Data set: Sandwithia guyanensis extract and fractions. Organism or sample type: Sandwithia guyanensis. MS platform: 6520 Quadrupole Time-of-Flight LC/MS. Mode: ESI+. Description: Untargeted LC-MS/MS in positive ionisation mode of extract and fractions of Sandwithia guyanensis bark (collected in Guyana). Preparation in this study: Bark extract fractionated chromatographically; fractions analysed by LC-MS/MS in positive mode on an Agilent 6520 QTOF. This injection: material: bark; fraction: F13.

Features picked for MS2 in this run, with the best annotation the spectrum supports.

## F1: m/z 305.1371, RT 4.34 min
dominant: 181.100 [C14H13+] / 209.096 [C15H13O+] / 241.123 [C16H17O2+] / 254.095 [C16H14O3+•] | intermediate: 67.054 [C5H7+] / 161.059 / 176.063 / 184.970 / 194.075 / 195.079 / 197.060 / 203.068 / 211.075 [C14H11O2+] / 213.050 / 219.078 / 226.063 [C14H10O3+•] / 226.100 / 237.088 / 239.071 [C15H11O3+] / 243.101 [C15H15O3+] / 259.131 | minor: 137.057 / 167.081 / 168.055 / 191.082 / 195.117 [C15H15+] / 222.065 / 225.091 [C15H13O2+]
Call: Likely formula C17H20O5 ([M+H]+, ion C17H21O5+). Confidence 0.91.

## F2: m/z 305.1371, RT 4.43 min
dominant: 209.096 [C15H13O+] | intermediate: 67.054 [C5H7+] / 128.061 / 153.069 [C12H9+] / 181.099 / 183.082 / 187.075 [C12H11O2+] / 191.086 [C15H11+] / 199.037 / 211.075 [C14H11O2+] / 212.083 [C14H12O2+•] / 226.101 / 237.092 [C16H13O2+] / 239.070 [C15H11O3+] / 241.121 / 251.105 / 254.095 [C16H14O3+•] / 269.117 [C17H17O3+] | minor: 79.053 / 137.057 / 143.082 / 165.069 [C13H9+] / 166.077 / 185.057 / 195.079 / 203.067 / 217.122 [C14H17O2+] / 259.128
Call: Likely formula C17H20O5 ([M+H]+, ion C17H21O5+). Confidence 0.93.

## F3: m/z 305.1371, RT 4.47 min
dominant: 166.076 / 209.095 [C15H13O+] / 223.111 [C16H15O+] / 237.091 [C16H13O2+] / 254.095 [C16H14O3+•] | intermediate: 55.055 [C4H7+] / 69.071 [C5H9+] / 77.038 [C6H5+] / 115.056 / 153.069 [C12H9+] / 161.057 / 167.084 / 181.103 / 187.074 / 191.066 / 195.041 / 195.081 [C14H11O+] / 196.052 / 198.065 / 208.089 [C15H12O+•] / 219.078 / 223.076 [C15H11O2+] / 226.099 [C15H14O2+•] / 227.073 / 227.105 / 239.068 / 258.126 [C16H18O3+•] / 259.130
Call: Ion formula C17H21O5+; adduct and structure open. Confidence 0.99.
Possible structures for C17H20O5 [M+H]+ (probability): COC1=CC(=O)C2C=C3C(CO)=CCC(O)C3(C)CC2C1=O: 0.09 | COC1=CC(=O)C2=C(CC3(C)C(=C2)C(CO)=CCC3O)C1O (in silico): 0.03 | something else: 0.88

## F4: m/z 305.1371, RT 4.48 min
dominant: 209.097 [C15H13O+] | intermediate: 55.018 [C3H3O+] / 67.054 [C5H7+] / 71.050 [C4H7O+] / 115.052 / 116.058 / 157.061 / 166.078 [C13H10+•] / 174.065 / 181.100 [C14H13+] / 185.095 [C13H13O+] / 187.074 [C12H11O2+] / 191.086 [C15H11+] / 195.079 / 197.091 / 203.067 / 211.072 / 225.091 [C15H13O2+] / 226.098 [C15H14O2+•] / 236.084 [C16H12O2+•] / 237.093 / 239.070 [C15H11O3+] / 241.122 [C16H17O2+] / 244.070 / 254.092 / 259.128 / 269.115 | minor: 175.072
Call: Likely formula C17H20O5 ([M+H]+, ion C17H21O5+). Confidence 0.92.

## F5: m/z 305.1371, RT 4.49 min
dominant: 209.095 [C15H13O+] | intermediate: 67.054 [C5H7+] / 113.061 [C6H9O2+] / 128.060 / 153.069 / 174.064 / 181.101 [C14H13+] / 183.078 / 191.085 [C15H11+] / 195.079 / 198.104 [C14H14O+•] / 199.075 [C13H11O2+] / 203.066 / 211.075 [C14H11O2+] / 223.110 / 226.097 / 237.091 [C16H13O2+] / 238.100 [C16H14O2+•] / 239.070 [C15H11O3+] / 241.122 [C16H17O2+] / 254.092 / 259.130 / 269.117 [C17H17O3+] | minor: 85.029 [C4H5O2+] / 131.046 / 152.061 / 175.036 / 231.138 [C15H19O2+]
Call: Likely formula C17H20O5 ([M+H]+, ion C17H21O5+). Confidence 0.92.

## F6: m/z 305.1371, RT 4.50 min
dominant: 254.094 [C16H14O3+•] | intermediate: 67.054 [C5H7+] / 73.028 [C3H5O2+] / 97.064 [C6H9O+] / 115.053 / 161.058 / 181.101 [C14H13+] / 209.096 [C15H13O+] / 211.075 [C14H11O2+] / 226.099 [C15H14O2+•] / 237.090 / 239.073 / 241.121 [C16H17O2+] | minor: 85.027 / 107.084 / 149.059 [C9H9O2+] / 163.073 / 166.075 / 184.082 / 189.069 / 191.082 / 205.066 [C15H9O+] / 208.085 / 215.108 [C14H15O2+] / 219.080 [C16H11O+] / 236.081 / 253.087 [C16H13O3+] / 259.128
Call: Ion formula C17H21O5+; adduct and structure open. Confidence 0.99.
Possible structures for C17H20O5 [M+H]+ (probability): COC1=CC(=O)C2C=C3C(CO)=CCC(O)C3(C)CC2C1=O: 0.10 | something else: 0.90

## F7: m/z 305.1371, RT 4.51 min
dominant: 209.096 [C15H13O+] / 254.093 [C16H14O3+•] | intermediate: 67.054 [C5H7+] / 166.078 [C13H10+•] / 177.071 [C14H9+] / 181.101 [C14H13+] / 187.073 / 189.050 / 194.069 / 198.104 [C14H14O+•] / 211.074 / 236.080 / 237.089 / 239.066 / 241.124 / 269.117 [C17H17O3+] | minor: 83.049 [C5H7O+] / 135.116 [C10H15+] / 160.048 / 163.073 / 183.078 / 189.088 / 199.072 / 203.069 / 208.091 / 223.110 / 226.097 / 240.074
Call: Likely formula C17H20O5 ([M+H]+, ion C17H21O5+). Confidence 0.93.

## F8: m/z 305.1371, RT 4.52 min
dominant: 181.100 [C14H13+] / 209.096 [C15H13O+] / 226.099 [C15H14O2+•] / 254.095 [C16H14O3+•] | intermediate: 55.019 / 67.054 [C5H7+] / 69.069 [C5H9+] / 129.071 / 137.058 / 153.069 [C12H9+] / 165.068 / 166.078 [C13H10+•] / 174.067 [C11H10O2+•] / 187.074 / 188.082 / 194.072 / 195.080 [C14H11O+] / 198.102 / 203.071 / 211.074 / 227.067 / 231.136 / 236.081 / 237.091 [C16H13O2+] / 239.069 / 241.122 [C16H17O2+] / 251.104 / 269.116
Call: Likely formula C17H20O5 ([M+H]+, ion C17H21O5+). Confidence 0.94.
